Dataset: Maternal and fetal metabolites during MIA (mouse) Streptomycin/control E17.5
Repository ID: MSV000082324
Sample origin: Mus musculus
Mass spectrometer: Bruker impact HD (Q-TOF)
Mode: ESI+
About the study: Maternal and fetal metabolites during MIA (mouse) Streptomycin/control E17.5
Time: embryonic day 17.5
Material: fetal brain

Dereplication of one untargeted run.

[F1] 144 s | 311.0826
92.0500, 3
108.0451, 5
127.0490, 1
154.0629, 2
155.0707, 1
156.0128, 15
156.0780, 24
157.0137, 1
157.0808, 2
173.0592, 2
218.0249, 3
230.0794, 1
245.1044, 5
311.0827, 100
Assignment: Fragments: 245.1044 C12H13N4O2+, 156.0780 C6H10N3O2+, 156.0128 C6H6NO2S+, 108.0451 C6H6NO+. C12H14N4O4S, seen as [M+H]+. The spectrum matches Sulfadimethoxine, COc1cc(NS(=O)(=O)c2ccc(N)cc2)nc(OC)n1 (MSI level 2). Ambiguous: Sulfadoxine (COc1ncnc(NS(=O)(=O)c2ccc(N)cc2)c1OC) fits too. Belongs to Benzenoids > Benzene and substituted derivatives.

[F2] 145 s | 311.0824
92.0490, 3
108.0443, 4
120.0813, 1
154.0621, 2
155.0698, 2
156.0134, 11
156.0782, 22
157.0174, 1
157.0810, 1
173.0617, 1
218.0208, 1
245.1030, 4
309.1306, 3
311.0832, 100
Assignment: Fragment formulas: 245.1030 C12H13N4O2+, 156.0782 C6H10N3O2+, 156.0134 C6H6NO2S+, 154.0621 C6H8N3O2+, 108.0443 C6H6NO+, 92.0490 C6H6N+. Sulfadimethoxine, COc1cc(NS(=O)(=O)c2ccc(N)cc2)nc(OC)n1 or a close isomer (C12H14N4O4S, [M+H]+). Class: Benzene and substituted derivatives.
Ranked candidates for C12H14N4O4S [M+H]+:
  Sulfadimethoxine, COc1cc(NS(=O)(=O)c2ccc(N)cc2)nc(OC)n1: 39%
  sulphamoprine, COc1cc(OC)nc(NS(=O)(=O)c2ccc(N)cc2)n1: 9%
  Sulfadoxine, COc1ncnc(NS(=O)(=O)c2ccc(N)cc2)c1OC: 5%
  something else: 47%

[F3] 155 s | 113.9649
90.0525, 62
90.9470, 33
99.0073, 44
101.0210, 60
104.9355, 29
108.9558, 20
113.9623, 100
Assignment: Unknown.

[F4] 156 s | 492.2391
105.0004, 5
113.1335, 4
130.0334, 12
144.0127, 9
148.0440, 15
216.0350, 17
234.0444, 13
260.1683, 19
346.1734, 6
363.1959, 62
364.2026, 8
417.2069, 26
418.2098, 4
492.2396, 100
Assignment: Main product ions: 417.2069 C19H33N2O6S+, 234.0444 C8H12NO5S+, 216.0350 C8H10NO4S+, 148.0440 C5H10NO2S+. C21H38N3O8S+; most likely C21H37N3O8S as [M+H]+. No structure assigned. Class: Carboxylic acids and derivatives.

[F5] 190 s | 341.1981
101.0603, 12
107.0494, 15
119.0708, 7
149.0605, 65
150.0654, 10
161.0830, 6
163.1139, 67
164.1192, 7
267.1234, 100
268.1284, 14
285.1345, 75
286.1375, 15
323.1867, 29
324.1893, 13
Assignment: Assigned ions: 323.1867 C18H27O5+, 285.1345 C14H21O6+, 267.1234 C14H19O5+, 163.1139 C11H15O+, 149.0605 C9H9O2+, 107.0494 C7H7O+. C18H29O6+; most likely C18H28O6 as [M+H]+. No structure assigned.
Ranked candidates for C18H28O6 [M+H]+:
  CC(C)(C)c1cc(CCC(=O)OCC(CO)(CO)CO)ccc1O (in silico): 21%
  something else: 79%

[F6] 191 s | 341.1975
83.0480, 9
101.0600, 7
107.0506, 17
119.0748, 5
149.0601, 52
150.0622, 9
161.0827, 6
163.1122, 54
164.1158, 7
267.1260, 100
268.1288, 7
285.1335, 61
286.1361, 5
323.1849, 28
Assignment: Main product ions: 285.1335 C14H21O6+, 267.1260 C14H19O5+, 163.1122 C11H15O+, 149.0601 C9H9O2+. C18H29O6+; most likely C18H28O6 as [M+H]+. No structure assigned.
Ranked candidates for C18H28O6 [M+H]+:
  CC(C)(C)c1cc(CCC(=O)OCC(CO)(CO)CO)ccc1O (in silico): 21%
  something else: 79%

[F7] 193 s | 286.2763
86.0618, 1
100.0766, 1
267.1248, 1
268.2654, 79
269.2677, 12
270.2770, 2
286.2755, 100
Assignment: C17H36NO2+; most likely C17H35NO2 as [M+H]+. No structure assigned.

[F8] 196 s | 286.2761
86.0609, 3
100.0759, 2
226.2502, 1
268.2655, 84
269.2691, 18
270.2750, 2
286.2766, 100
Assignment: C17H36NO2+; most likely C17H35NO2 as [M+H]+. No structure assigned.

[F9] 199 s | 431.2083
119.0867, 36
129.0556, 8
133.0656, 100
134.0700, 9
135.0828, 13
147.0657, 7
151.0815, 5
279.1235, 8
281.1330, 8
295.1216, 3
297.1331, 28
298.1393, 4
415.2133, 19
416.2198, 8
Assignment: C24H31O7+; most likely C24H30O7 as [M+H]+. No structure assigned.

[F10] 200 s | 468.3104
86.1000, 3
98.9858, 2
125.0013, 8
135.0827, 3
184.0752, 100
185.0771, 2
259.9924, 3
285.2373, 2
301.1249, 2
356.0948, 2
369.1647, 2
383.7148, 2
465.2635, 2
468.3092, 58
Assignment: The ion is C22H47NO7P+. Class: Glycerophospholipids.

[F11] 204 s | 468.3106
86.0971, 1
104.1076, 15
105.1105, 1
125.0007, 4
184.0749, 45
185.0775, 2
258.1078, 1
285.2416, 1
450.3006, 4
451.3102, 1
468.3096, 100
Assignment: Fragment formulas: 450.3006 C22H45NO6P+, 125.0007 C2H6O4P+, 104.1076 C5H14NO+. Fragments are those of a lysophosphatidylcholine. Mass fits LPC 14:0, C22H46NO7P, as [M+H]+. Branching and the place of the chain on the backbone are not determined.

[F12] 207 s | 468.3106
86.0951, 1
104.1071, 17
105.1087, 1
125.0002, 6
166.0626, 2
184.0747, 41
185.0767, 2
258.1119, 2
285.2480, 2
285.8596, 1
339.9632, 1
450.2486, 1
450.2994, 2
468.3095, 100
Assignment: Fragment formulas: 125.0002 C2H6O4P+, 104.1071 C5H14NO+. Level 3: LPC 14:0 | C22H46NO7P | [M+H]+.

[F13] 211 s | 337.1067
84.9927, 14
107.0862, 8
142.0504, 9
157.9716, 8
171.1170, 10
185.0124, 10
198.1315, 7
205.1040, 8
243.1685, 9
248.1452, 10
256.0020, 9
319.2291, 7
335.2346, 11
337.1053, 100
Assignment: No confident match or formula.

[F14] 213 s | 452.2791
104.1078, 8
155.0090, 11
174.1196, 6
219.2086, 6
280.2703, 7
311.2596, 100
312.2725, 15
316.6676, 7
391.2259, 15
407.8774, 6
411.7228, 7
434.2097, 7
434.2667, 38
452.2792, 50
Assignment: Main product ions: 434.2667 C21H41NO6P+, 311.2596 C19H35O3+. lysophosphatidylethanolamine; LPE 16:1; C21H42NO7P; [M+H]+.

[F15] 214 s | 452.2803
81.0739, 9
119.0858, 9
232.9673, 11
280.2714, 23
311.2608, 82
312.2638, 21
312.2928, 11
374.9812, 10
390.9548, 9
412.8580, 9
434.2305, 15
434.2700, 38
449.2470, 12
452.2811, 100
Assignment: Peaks explained: 434.2700 C21H41NO6P+, 312.2928 C19H38NO2+, 311.2608 C19H35O3+. LPE 16:1, C21H42NO7P, [M+H]+; lysophosphatidylethanolamine by its class-specific fragments.

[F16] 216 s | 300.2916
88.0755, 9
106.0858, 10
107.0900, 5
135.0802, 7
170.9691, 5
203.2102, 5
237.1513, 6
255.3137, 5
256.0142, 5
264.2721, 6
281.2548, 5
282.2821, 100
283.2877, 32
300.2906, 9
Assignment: Peaks explained: 282.2821 C18H36NO+, 106.0858 C4H12NO2+. C18H38NO2+; most likely C18H37NO2 as [M+H]+. No structure assigned.

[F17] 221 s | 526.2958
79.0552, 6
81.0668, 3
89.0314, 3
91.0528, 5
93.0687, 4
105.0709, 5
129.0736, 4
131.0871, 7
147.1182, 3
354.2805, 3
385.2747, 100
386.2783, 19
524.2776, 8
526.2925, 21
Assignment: Main product ions: 131.0871 C10H11+, 79.0552 C6H7+. LPE 22:6, C27H44NO7P, [M+H]+; lysophosphatidylethanolamine by its class-specific fragments. The chain is known only by its carbons and double bonds.

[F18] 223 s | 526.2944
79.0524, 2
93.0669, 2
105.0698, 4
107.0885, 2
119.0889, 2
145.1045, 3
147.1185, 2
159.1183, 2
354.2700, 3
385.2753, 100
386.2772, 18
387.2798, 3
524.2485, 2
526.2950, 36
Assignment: LPE 22:6, C27H44NO7P, [M+H]+; lysophosphatidylethanolamine by its class-specific fragments. The chain is known only by its carbons and double bonds.

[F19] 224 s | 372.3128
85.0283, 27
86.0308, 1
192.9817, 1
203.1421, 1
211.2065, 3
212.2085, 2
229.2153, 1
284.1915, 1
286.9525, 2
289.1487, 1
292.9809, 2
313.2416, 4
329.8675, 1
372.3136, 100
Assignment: Fragment formulas: 313.2416 C18H33O4+, 211.2065 C14H27O+, 85.0283 C4H5O2+. The ion is C21H42NO4+. Class: Fatty Acyls.

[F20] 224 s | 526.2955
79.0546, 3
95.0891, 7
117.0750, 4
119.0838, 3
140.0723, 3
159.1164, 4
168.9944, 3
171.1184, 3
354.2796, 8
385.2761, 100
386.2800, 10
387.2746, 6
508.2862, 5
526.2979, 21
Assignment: lysophosphatidylethanolamine; LPE 22:6; C27H44NO7P; [M+H]+.

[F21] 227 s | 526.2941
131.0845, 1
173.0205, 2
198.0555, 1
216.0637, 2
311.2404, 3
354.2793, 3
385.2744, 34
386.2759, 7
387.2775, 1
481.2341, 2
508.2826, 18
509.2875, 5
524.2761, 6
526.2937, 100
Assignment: Assigned ions: 508.2826 C27H43NO6P+, 481.2341 C25H38O7P+, 311.2404 C22H31O+, 216.0637 C5H15NO6P+. Lipid: LPE 22:6 (C27H44NO7P, [M+H]+).

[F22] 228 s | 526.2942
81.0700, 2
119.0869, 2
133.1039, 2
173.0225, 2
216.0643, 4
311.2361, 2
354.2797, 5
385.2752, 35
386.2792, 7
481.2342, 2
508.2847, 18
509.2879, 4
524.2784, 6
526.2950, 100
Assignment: Fragment formulas: 508.2847 C27H43NO6P+, 481.2342 C25H38O7P+, 119.0869 C9H11+, 81.0700 C6H9+. Lipid: LPE 22:6 (C27H44NO7P, [M+H]+).

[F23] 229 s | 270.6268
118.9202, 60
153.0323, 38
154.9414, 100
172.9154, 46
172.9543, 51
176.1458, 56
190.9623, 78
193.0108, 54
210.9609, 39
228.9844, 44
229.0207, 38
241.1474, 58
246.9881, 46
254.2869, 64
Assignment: No confident match or formula.

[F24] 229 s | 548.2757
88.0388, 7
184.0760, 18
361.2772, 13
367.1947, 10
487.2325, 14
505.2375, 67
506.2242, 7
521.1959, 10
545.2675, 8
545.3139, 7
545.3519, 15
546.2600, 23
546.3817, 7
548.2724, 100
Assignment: The ion is C27H44NNaO7P+. Class: Glycerophospholipids. Another ion of the same compound would help confirm this.

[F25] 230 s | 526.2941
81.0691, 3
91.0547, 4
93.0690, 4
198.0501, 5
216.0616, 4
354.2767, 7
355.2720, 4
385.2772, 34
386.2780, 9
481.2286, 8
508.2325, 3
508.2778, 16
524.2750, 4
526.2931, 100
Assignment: Fragment formulas: 385.2772 C25H37O3+, 91.0547 C7H7+. LPE 22:6, C27H44NO7P, [M+H]+; lysophosphatidylethanolamine by its class-specific fragments.

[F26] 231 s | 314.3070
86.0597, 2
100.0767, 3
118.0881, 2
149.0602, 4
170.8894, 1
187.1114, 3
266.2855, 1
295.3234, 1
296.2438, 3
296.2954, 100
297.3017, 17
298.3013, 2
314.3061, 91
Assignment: C19H40NO2+; most likely C19H39NO2 as [M+H]+. No structure assigned.

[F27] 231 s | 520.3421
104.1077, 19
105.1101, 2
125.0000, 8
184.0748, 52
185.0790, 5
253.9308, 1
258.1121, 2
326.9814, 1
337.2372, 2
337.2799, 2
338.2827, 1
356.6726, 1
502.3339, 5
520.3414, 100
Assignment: LPC 18:2, C26H50NO7P, [M+H]+; lysophosphatidylcholine by its class-specific fragments.

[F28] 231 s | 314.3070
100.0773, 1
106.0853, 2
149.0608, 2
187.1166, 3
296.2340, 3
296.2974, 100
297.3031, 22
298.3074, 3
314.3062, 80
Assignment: C19H40NO2+; most likely C19H39NO2 as [M+H]+. No structure assigned.

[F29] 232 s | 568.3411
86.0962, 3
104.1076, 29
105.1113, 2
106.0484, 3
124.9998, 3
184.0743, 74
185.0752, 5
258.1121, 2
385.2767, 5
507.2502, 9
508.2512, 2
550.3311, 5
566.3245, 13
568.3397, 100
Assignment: Peaks explained: 550.3311 C30H49NO6P+, 184.0743 C5H15NO4P+, 104.1076 C5H14NO+, 86.0962 C5H12N+. [M+H]+ of LPC 22:6, C30H50NO7P (rule-based lipid annotation).

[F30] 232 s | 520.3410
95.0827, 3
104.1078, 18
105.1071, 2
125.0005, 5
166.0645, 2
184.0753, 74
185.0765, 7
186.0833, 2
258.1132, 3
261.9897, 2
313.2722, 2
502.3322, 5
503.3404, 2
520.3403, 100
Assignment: Peaks explained: 502.3322 C26H49NO6P+, 125.0005 C2H6O4P+, 104.1078 C5H14NO+. lysophosphatidylcholine; LPC 18:2; C26H50NO7P; [M+H]+. The chain is known only by its carbons and double bonds.
